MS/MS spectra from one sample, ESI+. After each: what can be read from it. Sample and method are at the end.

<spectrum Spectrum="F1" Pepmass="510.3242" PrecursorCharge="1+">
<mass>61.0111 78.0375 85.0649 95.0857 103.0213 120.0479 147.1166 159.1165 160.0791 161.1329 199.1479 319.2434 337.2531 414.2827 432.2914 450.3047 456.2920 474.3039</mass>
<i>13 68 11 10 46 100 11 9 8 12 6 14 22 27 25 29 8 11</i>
<ann>"C2H5S+" "C2H8NS+" "C5H9O+" "C7H11+" "C4H7OS+" "C4H10NOS+" "C11H15+" "C12H15+" "C7H14NOS+" "C12H17+" "C15H19+" "" "" "C26H40NOS+ (loss of C2H8O4)" "" "C26H44NO3S+ (loss of C2H4O2)" "C28H42NO2S+ (loss of 3 H2O)" "C28H44NO3S+ (loss of 2 H2O)"</ann>
</spectrum>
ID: C28H48NO5S+; most likely C28H47NO5S as [M+H]+. No structure assigned. Likely class: Steroids and steroid derivatives. Retention 4.7 min.
Ranked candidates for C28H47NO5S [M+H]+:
CC(=O)SCCNC(=O)CCC(C)C1CCC2C3C(O)C(O)C4CC(O)CCC4(C)C3CCC12C (in silico) (0.15)
CC(=O)NCCSC(=O)CCC(C)C1CCC2C3C(O)C(O)C4CC(O)CCC4(C)C3CCC12C (in silico) (0.05)
something else (0.80)

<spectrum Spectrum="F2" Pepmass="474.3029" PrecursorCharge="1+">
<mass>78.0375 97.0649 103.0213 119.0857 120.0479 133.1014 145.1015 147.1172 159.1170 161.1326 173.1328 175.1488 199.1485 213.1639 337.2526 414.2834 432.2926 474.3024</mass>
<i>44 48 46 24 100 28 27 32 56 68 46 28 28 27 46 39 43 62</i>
<ann>"C2H8NS+" "C6H9O+" "C4H7OS+" "C9H11+" "C4H10NOS+" "C10H13+" "C11H13+" "C11H15+" "C12H15+" "C12H17+" "C13H17+" "C13H19+" "C15H19+" "C16H21+" "C24H33O+" "C26H40NOS+ (loss of C2H4O2)" "C26H42NO2S+ (loss of C2H2O)" "C28H44NO3S+ precursor"</ann>
</spectrum>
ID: Tentative composition C28H44NO3S+. Retention 4.8 min.

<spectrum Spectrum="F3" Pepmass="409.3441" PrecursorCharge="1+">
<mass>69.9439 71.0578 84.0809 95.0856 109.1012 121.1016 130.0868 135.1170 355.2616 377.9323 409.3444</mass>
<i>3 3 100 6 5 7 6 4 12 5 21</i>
<ann>"" "" "C5H10N+" "C7H11+" "C8H13+" "C9H13+" "C6H12NO2+" "C10H15+" "" "" "C24H45N2O3+ precursor"</ann>
</spectrum>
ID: C24H45N2O3+; most likely C24H44N2O3 as [M+H]+. No structure assigned. Likely class: Carboxylic acids and derivatives. Retention 5.9 min.

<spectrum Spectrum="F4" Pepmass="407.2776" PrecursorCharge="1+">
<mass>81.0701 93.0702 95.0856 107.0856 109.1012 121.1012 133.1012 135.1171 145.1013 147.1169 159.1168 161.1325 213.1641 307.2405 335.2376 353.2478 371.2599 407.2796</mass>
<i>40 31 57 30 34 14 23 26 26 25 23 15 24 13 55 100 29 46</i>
<ann>"C6H9+" "C7H9+" "C7H11+" "C8H11+" "C8H13+" "C9H13+" "C10H13+" "C10H15+" "C11H13+" "C11H15+" "C12H15+" "C12H17+" "C16H21+" "" "C24H31O+ (loss of H8O4)" "C24H33O2+ (loss of 3 H2O)" "C24H35O3+ (loss of 2 H2O)" "C24H39O5+ precursor"</ann>
</spectrum>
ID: C24H39O5+; most likely C24H38O5 as [M+H]+. No structure assigned. Likely class: Steroids and steroid derivatives. Retention 5.0 min.
Ranked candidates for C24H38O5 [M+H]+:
CC(CCC(=O)O)C1CCC2C3C(=O)C(O)C4CC(O)CCC4(C)C3CCC12C (0.14)
3alpha,12beta-Dihydroxy-11-oxo-5beta-cholan-24-oic Acid, CC(CCC(=O)O)C1CCC2C3CCC4CC(O)CCC4(C)C3C(=O)C(O)C12C (0.06)
7-Ketodeoxycholic acid, CC(CCC(=O)O)C1CCC2C3C(=O)CC4CC(O)CCC4(C)C3CC(O)C12C (0.04)
CC(CCC(=O)O)C1CCC2C3CCC4CC(O)CCC4(C)C3CC(=O)OC12C (0.04)
something else (0.72)

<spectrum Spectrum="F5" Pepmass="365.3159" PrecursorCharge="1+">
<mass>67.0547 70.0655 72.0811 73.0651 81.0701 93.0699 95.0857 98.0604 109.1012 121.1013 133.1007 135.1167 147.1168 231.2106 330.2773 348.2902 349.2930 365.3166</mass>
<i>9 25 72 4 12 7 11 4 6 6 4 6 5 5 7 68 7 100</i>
<ann>"C5H7+" "C4H8N+" "C4H10N+" "C4H9O+" "C6H9+" "C7H9+" "C7H11+" "C5H8NO+" "C8H13+" "C9H13+" "C10H13+" "C10H15+" "C11H15+" "C17H27+" "" "C22H38NO2+ (loss of NH3)" "" "C22H41N2O2+ precursor"</ann>
</spectrum>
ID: The ion is C22H41N2O2+. Retention 4.6 min.

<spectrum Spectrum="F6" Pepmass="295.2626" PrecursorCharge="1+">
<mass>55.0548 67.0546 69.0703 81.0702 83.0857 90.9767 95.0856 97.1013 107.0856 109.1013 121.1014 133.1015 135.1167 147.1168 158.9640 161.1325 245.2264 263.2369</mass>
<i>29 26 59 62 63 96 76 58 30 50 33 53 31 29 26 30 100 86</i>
<ann>"C4H7+" "C5H7+" "C5H9+" "C6H9+" "C6H11+" "" "C7H11+" "C7H13+" "C8H11+" "C8H13+" "C9H13+" "C10H13+" "C10H15+" "C11H15+" "" "C12H17+" "C18H29+ (loss of CH6O2)" "C18H31O+ (loss of CH4O)"</ann>
</spectrum>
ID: C19H35O2+; most likely C19H34O2 as [M+H]+. No structure assigned. Likely class: Fatty Acyls. Retention 6.3 min.

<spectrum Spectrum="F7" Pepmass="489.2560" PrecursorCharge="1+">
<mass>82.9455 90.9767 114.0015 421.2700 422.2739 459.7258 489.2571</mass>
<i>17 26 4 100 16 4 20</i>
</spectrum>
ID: Unassigned. Retention 6.7 min.

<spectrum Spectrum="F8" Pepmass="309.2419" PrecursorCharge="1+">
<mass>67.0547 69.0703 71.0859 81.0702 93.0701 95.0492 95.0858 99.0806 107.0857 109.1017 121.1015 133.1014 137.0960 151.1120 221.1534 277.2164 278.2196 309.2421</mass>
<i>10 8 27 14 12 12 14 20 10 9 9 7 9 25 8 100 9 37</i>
<ann>"C5H7+" "C5H9+" "C5H11+" "C6H9+" "C7H9+" "C6H7O+" "C7H11+" "C6H11O+" "C8H11+" "C8H13+" "C9H13+" "C10H13+" "C9H13O+" "C10H15O+" "C14H21O2+ (loss of C5H12O)" "C18H29O2+ (loss of CH4O)" "" "C19H33O3+ precursor"</ann>
</spectrum>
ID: The ion is C19H33O3+. Retention 6.9 min.

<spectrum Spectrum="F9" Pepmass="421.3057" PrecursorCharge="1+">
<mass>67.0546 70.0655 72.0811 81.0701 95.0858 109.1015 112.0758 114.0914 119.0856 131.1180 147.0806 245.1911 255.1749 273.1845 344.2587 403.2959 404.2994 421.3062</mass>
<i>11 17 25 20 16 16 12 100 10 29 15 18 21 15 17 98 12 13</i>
<ann>"C5H7+" "C4H8N+" "C4H10N+" "C6H9+" "C7H11+" "C8H13+" "C6H10NO+" "C6H12NO+" "C9H11+" "C6H15N2O+" "C10H11O+" "C17H25O+" "" "C18H25O2+" "C22H34NO2+ (loss of C2H7NO2)" "C24H39N2O3+ (loss of H2O)" "" "C24H41N2O4+ precursor"</ann>
</spectrum>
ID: C24H41N2O4+; most likely C24H40N2O4 as [M+H]+. No structure assigned. Retention 5.4 min.

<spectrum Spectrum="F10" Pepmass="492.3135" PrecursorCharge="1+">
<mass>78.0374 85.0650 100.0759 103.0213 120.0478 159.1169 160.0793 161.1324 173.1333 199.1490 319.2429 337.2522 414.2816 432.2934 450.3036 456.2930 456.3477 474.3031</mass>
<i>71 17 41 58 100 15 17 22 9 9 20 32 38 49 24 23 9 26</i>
<ann>"C2H8NS+" "C5H9O+" "C5H10NO+" "C4H7OS+" "C4H10NOS+" "C12H15+" "C7H14NOS+" "C12H17+" "C13H17+" "C15H19+" "" "C24H33O+" "C26H40NOS+ (loss of C2H6O3)" "C26H42NO2S+ (loss of C2H4O2)" "C26H44NO3S+ (loss of C2H2O)" "C28H42NO2S+ (loss of 2 H2O)" "" "C28H44NO3S+ (loss of H2O)"</ann>
</spectrum>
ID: Tentative composition C28H46NO4S+. Likely class: Steroids and steroid derivatives. Retention 4.8 min.

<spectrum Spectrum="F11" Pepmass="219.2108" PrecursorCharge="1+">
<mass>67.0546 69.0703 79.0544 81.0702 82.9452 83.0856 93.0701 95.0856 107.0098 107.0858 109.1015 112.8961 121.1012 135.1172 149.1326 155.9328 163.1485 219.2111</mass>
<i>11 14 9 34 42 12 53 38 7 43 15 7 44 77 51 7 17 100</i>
<ann>"C5H7+" "C5H9+" "C6H7+" "C6H9+" "" "C6H11+" "C7H9+" "C7H11+" "" "C8H11+" "C8H13+" "" "C9H13+ (loss of C7H14)" "C10H15+ (loss of C6H12)" "C11H17+ (loss of C5H10)" "" "C12H19+ (loss of C4H8)" "C16H27+ precursor"</ann>
</spectrum>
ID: The ion is C16H27+. Retention 6.2 min.

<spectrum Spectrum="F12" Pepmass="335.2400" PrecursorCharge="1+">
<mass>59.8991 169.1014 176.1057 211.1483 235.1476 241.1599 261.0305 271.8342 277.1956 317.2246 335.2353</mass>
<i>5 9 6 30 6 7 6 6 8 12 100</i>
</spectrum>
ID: Unassigned. Retention 5.5 min.

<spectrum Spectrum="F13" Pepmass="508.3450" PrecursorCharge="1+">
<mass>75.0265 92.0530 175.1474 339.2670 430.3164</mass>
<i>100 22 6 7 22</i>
<ann>"C3H7S+" "C3H10NS+" "C13H19+" "C24H35O+" ""</ann>
</spectrum>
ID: C29H50NO4S+; most likely C29H49NO4S as [M+H]+. No structure assigned. Likely class: Steroids and steroid derivatives. Retention 6.1 min.
Ranked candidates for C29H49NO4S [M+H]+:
CSCCNC(=O)CCC(C)C1CCC2C3C(OC(C)=O)CC4CC(O)CCC4(C)C3CCC12C (in silico) (0.12)
CSCCNC(=O)CCC(C)C1CCC2C3C(O)CC4CC(OC(C)=O)CCC4(C)C3CCC12C (in silico) (0.06)
something else (0.82)

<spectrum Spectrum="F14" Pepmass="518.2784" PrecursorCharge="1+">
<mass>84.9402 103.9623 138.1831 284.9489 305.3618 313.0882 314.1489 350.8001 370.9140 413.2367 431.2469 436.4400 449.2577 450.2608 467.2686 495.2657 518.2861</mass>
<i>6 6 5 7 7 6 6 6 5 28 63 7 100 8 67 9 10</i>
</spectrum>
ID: No confident match or formula. Retention 5.0 min.

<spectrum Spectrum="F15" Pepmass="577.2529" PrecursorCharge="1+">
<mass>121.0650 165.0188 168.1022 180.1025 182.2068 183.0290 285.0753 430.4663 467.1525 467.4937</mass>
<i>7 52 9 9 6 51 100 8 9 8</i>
<ann>"C8H9O+" "" "" "" "" "C8H7O5+" "C16H13O5+" "" "" ""</ann>
</spectrum>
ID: Level 4: C33H34F2N2O5 | [M+H]+. Retention 4.9 min.

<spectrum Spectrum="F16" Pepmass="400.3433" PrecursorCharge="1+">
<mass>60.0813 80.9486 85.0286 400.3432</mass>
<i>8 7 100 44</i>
<ann>"C3H10N+" "" "C4H5O2+" "C23H46NO4+ precursor"</ann>
</spectrum>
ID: The ion is C23H46NO4+. Retention 6.6 min.

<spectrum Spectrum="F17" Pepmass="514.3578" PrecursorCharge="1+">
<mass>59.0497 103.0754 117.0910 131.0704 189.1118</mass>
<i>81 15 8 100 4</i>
<ann>"C3H7O+" "C5H11O2+" "C6H13O2+" "C6H11O3+" ""</ann>
</spectrum>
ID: C24H52NO10+; most likely C24H48O10 as [M+NH4]+. No structure assigned. Retention 4.6 min.
Ranked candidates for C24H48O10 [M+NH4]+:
CC(O)COC(C)COC(C)COC(C)COC(C)COC(C)COC(C)COC(C)C(=O)O (in silico) (0.16)
CC(O)COC(C)COC(C)COC(C)C(=O)OC(C)COC(C)COC(C)COC(C)CO (0.08)
CC(O)COC(C)COC(C)COC(C)COC(C)COC(C)COC(C)COCCC(=O)O (0.04)
something else (0.72)

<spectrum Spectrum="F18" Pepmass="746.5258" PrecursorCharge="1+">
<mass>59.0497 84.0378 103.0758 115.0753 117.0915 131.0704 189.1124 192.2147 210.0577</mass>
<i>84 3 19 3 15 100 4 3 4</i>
<ann>"C3H7O+" "" "C5H11O2+" "" "C6H13O2+" "C6H11O3+" "C9H17O4+" "" ""</ann>
</spectrum>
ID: C36H76NO14+; most likely C36H72O14 as [M+NH4]+. No structure assigned. Likely class: Organooxygen compounds. Retention 5.9 min.
Ranked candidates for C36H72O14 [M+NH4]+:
CC(O)COC(C)COC(C)COC(C)COC(C)COC(C)COC(C)COC(C)COC(C)COC(C)COC(C)COCCC(=O)O (0.16)
something else (0.84)

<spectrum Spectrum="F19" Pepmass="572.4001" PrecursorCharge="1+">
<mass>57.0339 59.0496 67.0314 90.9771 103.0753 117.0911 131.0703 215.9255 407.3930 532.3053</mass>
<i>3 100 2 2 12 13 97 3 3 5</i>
<ann>"" "C3H7O+" "" "" "C5H11O2+" "C6H13O2+" "C6H11O3+" "" "" ""</ann>
</spectrum>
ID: C27H58NO11+; most likely C27H54O11 as [M+NH4]+. No structure assigned. Retention 4.9 min.
Ranked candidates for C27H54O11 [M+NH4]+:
CC(O)COC(C)COC(C)COC(C)COC(C)COC(C)COC(C)COC(C)COC(C)C(=O)O (in silico) (0.10)
CC(O)COC(C)COC(C)COC(C)C(=O)OC(C)COC(C)COC(C)COC(C)COC(C)CO (0.08)
CC(O)COC(C)COC(C)COC(C)COC(C)COC(C)COC(C)COC(C)COCCC(=O)O (0.07)
something else (0.75)

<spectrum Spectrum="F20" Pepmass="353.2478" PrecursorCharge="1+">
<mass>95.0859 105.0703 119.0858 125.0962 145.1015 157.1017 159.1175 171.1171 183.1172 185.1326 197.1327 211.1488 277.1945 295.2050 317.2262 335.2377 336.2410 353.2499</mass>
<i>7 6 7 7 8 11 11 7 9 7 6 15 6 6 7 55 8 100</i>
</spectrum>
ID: Not annotated. Retention 4.8 min.

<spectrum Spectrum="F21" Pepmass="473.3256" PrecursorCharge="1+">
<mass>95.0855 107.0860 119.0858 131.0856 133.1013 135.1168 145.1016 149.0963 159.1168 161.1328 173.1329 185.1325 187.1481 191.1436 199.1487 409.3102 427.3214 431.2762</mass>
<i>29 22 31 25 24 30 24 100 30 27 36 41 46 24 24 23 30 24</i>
<ann>"C7H11+" "C8H11+" "C9H11+" "C10H11+" "C10H13+" "C10H15+" "C11H13+" "C10H13O+" "C12H15+" "C12H17+" "C13H17+" "C14H17+" "C14H19+" "C13H19O+" "C15H19+" "C28H41O2+ (loss of CH2O2 + H2O)" "" ""</ann>
</spectrum>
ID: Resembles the [M+H]+ spectrum of a known compound (C=C(C)C1CCC2(C(=O)O)CCC3(C)C(CCC4C5(C)CCC(=O)C(C)(C)C5C(O)CC43C)C12, m/z 471.3469); the precursor differs by +O -CH2. So [M+H]+ of C29H44O5. The scaffold is a hypothesis. Retention 4.9 min.

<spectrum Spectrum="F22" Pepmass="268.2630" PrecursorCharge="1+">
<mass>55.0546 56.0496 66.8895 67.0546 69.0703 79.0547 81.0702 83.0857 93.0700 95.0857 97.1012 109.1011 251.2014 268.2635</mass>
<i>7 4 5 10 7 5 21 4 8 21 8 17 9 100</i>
<ann>"C4H7+" "C3H6N+" "" "C5H7+" "C5H9+" "C6H7+" "C6H9+" "C6H11+" "C7H9+" "C7H11+" "C7H13+" "C8H13+" "" "C17H34NO+ precursor"</ann>
</spectrum>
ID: C17H34NO+; most likely C17H33NO as [M+H]+. No structure assigned. Retention 5.5 min.

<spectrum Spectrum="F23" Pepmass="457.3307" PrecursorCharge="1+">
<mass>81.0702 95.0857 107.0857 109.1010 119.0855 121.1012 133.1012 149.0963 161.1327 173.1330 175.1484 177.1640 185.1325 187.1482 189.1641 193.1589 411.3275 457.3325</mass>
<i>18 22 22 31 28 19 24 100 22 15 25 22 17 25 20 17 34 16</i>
<ann>"C6H9+" "C7H11+" "C8H11+" "C8H13+" "C9H11+" "C9H13+" "C10H13+" "C10H13O+" "C12H17+" "C13H17+" "C13H19+" "C13H21+" "C14H17+" "C14H19+" "C14H21+" "C13H21O+" "C28H43O2+ (loss of CH2O2)" "C29H45O4+ precursor"</ann>
</spectrum>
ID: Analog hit: Betulonic acid | C=C(C)C1CCC2(C(=O)O)CCC3(C)C(CCC4C5(C)CCC(=O)C(C)(C)C5CCC43C)C12 | [M+H]+ | delta +1.9793 | +O -CH2. Formula C29H44O4, [M+H]+. The scaffold is a hypothesis. Retention 6.1 min.

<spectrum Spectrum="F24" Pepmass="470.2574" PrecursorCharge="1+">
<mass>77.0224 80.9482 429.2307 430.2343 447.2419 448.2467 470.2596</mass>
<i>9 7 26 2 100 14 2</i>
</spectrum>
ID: No confident match or formula. Retention 5.3 min.

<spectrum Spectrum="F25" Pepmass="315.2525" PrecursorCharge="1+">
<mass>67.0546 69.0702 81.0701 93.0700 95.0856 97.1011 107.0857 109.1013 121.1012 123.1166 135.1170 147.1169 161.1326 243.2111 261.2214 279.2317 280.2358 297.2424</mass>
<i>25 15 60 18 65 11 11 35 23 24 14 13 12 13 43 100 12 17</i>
<ann>"C5H7+" "C5H9+" "C6H9+" "C7H9+" "C7H11+" "C7H13+" "C8H11+" "C8H13+" "C9H13+" "C9H15+" "C10H15+" "C11H15+" "C12H17+" "C18H27+ (loss of H8O4)" "C18H29O+ (loss of 3 H2O)" "C18H31O2+ (loss of 2 H2O)" "" "C18H33O3+ (loss of H2O)"</ann>
</spectrum>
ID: C18H35O4+; most likely C18H34O4 as [M+H]+. No structure assigned. Retention 5.3 min.
Ranked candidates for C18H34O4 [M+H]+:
18-hydroxy-(9,10)-epoxy-octadecanoate, O=C(O)CCCCCCCC1OC1CCCCCCCCO (0.10)
something else (0.90)

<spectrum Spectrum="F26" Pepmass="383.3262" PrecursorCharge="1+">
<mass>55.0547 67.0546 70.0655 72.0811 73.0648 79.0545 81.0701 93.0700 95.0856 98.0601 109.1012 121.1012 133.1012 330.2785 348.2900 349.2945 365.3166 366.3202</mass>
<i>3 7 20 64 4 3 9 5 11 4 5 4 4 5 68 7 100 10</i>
<ann>"" "C5H7+" "C4H8N+" "C4H10N+" "" "" "C6H9+" "C7H9+" "C7H11+" "C5H8NO+" "C8H13+" "C9H13+" "" "C22H36NO+ (loss of 2 H2O + NH3)" "C22H38NO2+ (loss of H2O + NH3)" "" "C22H41N2O2+ (loss of H2O)" ""</ann>
</spectrum>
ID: C22H43N2O3+; most likely C22H42N2O3 as [M+H]+. No structure assigned. Retention 4.6 min.

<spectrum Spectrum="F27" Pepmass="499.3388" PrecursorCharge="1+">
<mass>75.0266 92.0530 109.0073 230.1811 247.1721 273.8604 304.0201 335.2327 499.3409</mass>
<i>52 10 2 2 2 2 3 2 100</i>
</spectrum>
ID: Unassigned. Retention 4.9 min.

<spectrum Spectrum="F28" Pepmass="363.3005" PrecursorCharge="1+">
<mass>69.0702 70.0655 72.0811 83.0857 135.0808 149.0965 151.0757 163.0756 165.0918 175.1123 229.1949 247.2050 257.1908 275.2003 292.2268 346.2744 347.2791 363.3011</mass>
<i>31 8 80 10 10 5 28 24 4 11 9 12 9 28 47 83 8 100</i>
<ann>"C5H9+" "C4H8N+" "C4H10N+" "C6H11+" "C9H11O+" "C10H13O+" "C9H11O2+" "C10H11O2+" "C10H13O2+" "C12H15O+" "C17H25+" "C17H27O+" "" "C18H27O2+ (loss of C4H12N2)" "C18H30NO2+ (loss of C4H9N)" "C22H36NO2+ (loss of NH3)" "" "C22H39N2O2+ precursor"</ann>
</spectrum>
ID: C22H39N2O2+; most likely C22H38N2O2 as [M+H]+. No structure assigned. Retention 4.9 min.

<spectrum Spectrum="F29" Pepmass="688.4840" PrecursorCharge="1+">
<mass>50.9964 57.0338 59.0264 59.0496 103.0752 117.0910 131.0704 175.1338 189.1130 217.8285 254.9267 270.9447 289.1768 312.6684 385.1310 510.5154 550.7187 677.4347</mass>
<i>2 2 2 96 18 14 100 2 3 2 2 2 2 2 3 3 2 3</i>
<ann>"" "" "" "C3H7O+" "C5H11O2+" "C6H13O2+" "C6H11O3+" "" "" "" "" "" "" "" "" "" "" ""</ann>
</spectrum>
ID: C33H70NO13+; most likely C33H66O13 as [M+NH4]+. No structure assigned. Likely class: Organooxygen compounds. Retention 5.6 min.
Ranked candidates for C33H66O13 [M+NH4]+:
CC(O)COC(C)COC(C)COC(C)COC(C)COC(C)COC(C)COC(C)COC(C)COC(C)COC(C)C(=O)O (in silico) (0.10)
CC(O)COC(C)COC(C)COC(C)COC(C)COC(C)COC(C)COC(C)COC(C)COC(C)COCCC(=O)O (0.08)
something else (0.82)

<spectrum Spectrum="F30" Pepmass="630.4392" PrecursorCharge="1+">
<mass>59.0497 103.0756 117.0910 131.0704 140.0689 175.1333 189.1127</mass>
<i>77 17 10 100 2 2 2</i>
<ann>"C3H7O+" "C5H11O2+" "C6H13O2+" "C6H11O3+" "" "" ""</ann>
</spectrum>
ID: C30H64NO12+; most likely C30H60O12 as [M+NH4]+. No structure assigned. Retention 5.3 min.
Ranked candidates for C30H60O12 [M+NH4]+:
CC(O)COC(C)COC(C)COC(C)COC(C)COC(C)COC(C)COC(C)COC(C)COC(C)C(=O)O (in silico) (0.11)
CC(O)COC(C)COC(C)COC(C)COC(C)COC(C)COC(C)COC(C)COC(C)COCCC(=O)O (0.04)
something else (0.85)

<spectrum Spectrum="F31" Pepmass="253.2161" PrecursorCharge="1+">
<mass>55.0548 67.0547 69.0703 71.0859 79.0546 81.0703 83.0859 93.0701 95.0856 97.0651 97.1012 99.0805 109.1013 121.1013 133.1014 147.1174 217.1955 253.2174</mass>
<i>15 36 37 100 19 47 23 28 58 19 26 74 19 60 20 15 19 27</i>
<ann>"C4H7+" "C5H7+" "C5H9+" "C5H11+" "C6H7+" "C6H9+" "C6H11+" "C7H9+" "C7H11+" "C6H9O+" "C7H13+" "C6H11O+" "C8H13+" "C9H13+" "C10H13+" "" "C16H25+ (loss of 2 H2O)" "C16H29O2+ precursor"</ann>
</spectrum>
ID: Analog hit: FA 18:2;O | [M+H-H2O]+ | delta -26.0157 | -C2H2. Ion formula C16H29O2+. The link is tentative. Retention 6.4 min.

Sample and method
Species: Rattus norvegicus
Acquired on: Q Exactive
Preparation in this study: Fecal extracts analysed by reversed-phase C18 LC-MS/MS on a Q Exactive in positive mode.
Sample metadata: treatment: prebiotic diet; material: feces
Title: ONR Primary - Rat - fecal
